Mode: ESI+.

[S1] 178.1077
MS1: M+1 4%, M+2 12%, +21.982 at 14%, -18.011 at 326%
58.066 / 3 C3H8N+; 62.061 / 9 C2H8NO+; 70.066 / 5 C4H8N+; 71.050 / 8 C4H7O+; 96.081 / 4 C6H10N+ (loss of CH6O4); 114.092 / 10 C6H12NO+ (loss of CH2O2 + H2O); 116.071 / 3 C5H10NO2+ (loss of C2H6O2); 132.102 / 40 C6H14NO2+ (loss of CH2O2); 160.097 / 6 C7H14NO3+ (loss of H2O); 178.108 / 100 C7H16NO4+ (precursor)
Result: Likely formula C7H15NO4 ([M+H]+, ion C7H16NO4+). Eluted at 9.5 min.

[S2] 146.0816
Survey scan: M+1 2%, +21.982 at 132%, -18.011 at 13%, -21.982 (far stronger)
55.055 / 30 C4H7+ (loss of C2H5NO3); 82.066 / 48 C5H8N+ (loss of CH2O2 + H2O); 83.050 / 11 C5H7O+ (loss of CH5NO2); 84.081 / 14 C5H10N+ (loss of CH2O3); 100.076 / 93 C5H10NO+ (loss of CH2O2); 101.060 / 44 C5H9O2+ (loss of CH3NO); 128.071 / 22 C6H10NO2+ (loss of H2O); 128.107 / 17; 129.055 / 5 C6H9O3+ (loss of NH3); 146.081 / 100 C6H12NO3+ (precursor)
Result: Likely formula C6H11NO3 ([M+H]+, ion C6H12NO3+). Eluted at 9.2 min.
Candidates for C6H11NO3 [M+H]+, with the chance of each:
  O=C(O)C1CC(O)CCN1: 0.17
  O=C(O)C1CCC(O)CN1: 0.10
  none of these: 0.73

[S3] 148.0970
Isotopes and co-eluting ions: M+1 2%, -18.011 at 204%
70.066 / 67 C4H8N+ (loss of C2H6O3); 82.066 / 29 C5H8N+ (loss of CH6O3); 84.073 / 7; 88.076 / 78 C4H10NO+ (loss of C2H4O2); 100.076 / 58 C5H10NO+ (loss of CH4O2); 102.081 / 22; 102.092 / 15 C5H12NO+ (loss of CH2O2); 112.076 / 18 C6H10NO+ (loss of 2 H2O); 130.087 / 20 C6H12NO2+ (loss of H2O); 148.097 / 100 C6H14NO3+ (precursor)
Result: The ion is C6H14NO3+. Eluted at 9.6 min.

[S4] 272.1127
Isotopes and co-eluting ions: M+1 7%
87.045 / 10 C4H7O2+; 110.060 / 3 C6H8NO+; 122.060 / 9 C7H8NO+; 138.055 / 3 C7H8NO2+; 168.066 / 4 C8H10NO3+; 208.097 / 3 C11H14NO3+ (loss of CH2O2 + H2O); 224.092 / 9 C11H14NO4+ (loss of CH4O2); 236.092 / 3 C12H14NO4+ (loss of 2 H2O); 254.103 / 11 C12H16NO5+ (loss of H2O); 272.113 / 100 C12H18NO6+ (precursor)
Result: Tentative composition C12H18NO6+. Eluted at 9.5 min.

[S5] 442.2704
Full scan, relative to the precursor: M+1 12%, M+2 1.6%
72.082 / 23 C4H10N+; 107.050 / 41 C7H7O+; 205.134 / 5 C12H17N2O+; 206.118 / 35 C12H16NO2+; 220.133 / 4 C13H18NO2+; 276.207 / 5 C16H26N3O+; 277.191 / 4 C16H25N2O2+; 294.218 / 4 C16H28N3O2+; 425.243 / 5 C25H33N2O4+ (loss of NH3); 442.271 / 100 C25H36N3O4+ (precursor)
Result: Likely formula C25H35N3O4 ([M+H]+, ion C25H36N3O4+). Likely class: Phenols. Eluted at 9.5 min.
Candidates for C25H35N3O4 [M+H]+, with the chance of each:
  NCCCCN(CCCNC(=O)CCc1ccc(O)cc1)C(=O)CCc1ccc(O)cc1 (in silico): 0.17
  O=C(CCc1ccc(O)cc1)NCCCCNCCCNC(=O)CCc1ccc(O)cc1 (in silico): 0.03
  none of these: 0.80

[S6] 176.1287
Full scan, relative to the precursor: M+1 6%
57.071 / 2 C4H9+; 67.055 / 8 C5H7+; 84.045 / 1; 85.066 / 10 C5H9O+ (loss of C3H9NO2); 101.080 / 1; 112.076 / 3 C6H10NO+ (loss of C2H8O2); 130.086 / 6 C6H12NO2+ (loss of C2H6O); 130.123 / 28 C7H16NO+ (loss of CH2O2); 158.081 / 4; 176.128 / 100 C8H18NO3+ (precursor)
Result: The ion is C8H18NO3+. Eluted at 9.4 min.

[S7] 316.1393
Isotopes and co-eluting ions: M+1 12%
67.055 / 6 C5H7+; 85.065 / 5 C5H9O+; 109.053 / 4 C6H7NO+•; 122.060 / 11 C7H8NO+; 138.055 / 2 C7H8NO2+; 252.123 / 5 C13H18NO4+ (loss of CH2O2 + H2O); 268.118 / 11 C13H18NO5+ (loss of CH4O2); 280.117 / 3 C14H18NO5+ (loss of 2 H2O); 298.129 / 14 C14H20NO6+ (loss of H2O); 316.139 / 100 C14H22NO7+ (precursor)
Result: Likely formula C14H21NO7 ([M+H]+, ion C14H22NO7+). Eluted at 9.1 min.

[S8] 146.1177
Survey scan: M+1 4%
55.055 / 24 C4H7+ (loss of C3H9NO2); 59.050 / 7 C3H7O+ (loss of C4H9NO); 83.050 / 7 C5H7O+ (loss of C2H9NO); 84.081 / 14 C5H10N+ (loss of C2H6O2); 85.892 / 1; 100.076 / 1; 100.113 / 1; 101.060 / 34 C5H9O2+ (loss of C2H7N); 128.107 / 14 C7H14NO+ (loss of H2O); 146.118 / 100 C7H16NO2+ (precursor)
Result: The ion is C7H16NO2+. Eluted at 9.4 min.

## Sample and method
Source: Homo sapiens
MS platform: Thermo Q Exactive HF hybrid Orbitrap
Study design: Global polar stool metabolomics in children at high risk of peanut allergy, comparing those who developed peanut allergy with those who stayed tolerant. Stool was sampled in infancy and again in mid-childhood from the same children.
Run details: material: feces; clinical group: not peanut allergic (tolerant); chromatography: HILIC; SeQuant ZIC-pHILIC (150 x 2.1 mm,5um); allergic infant: Tolerant 8 yrs
Title: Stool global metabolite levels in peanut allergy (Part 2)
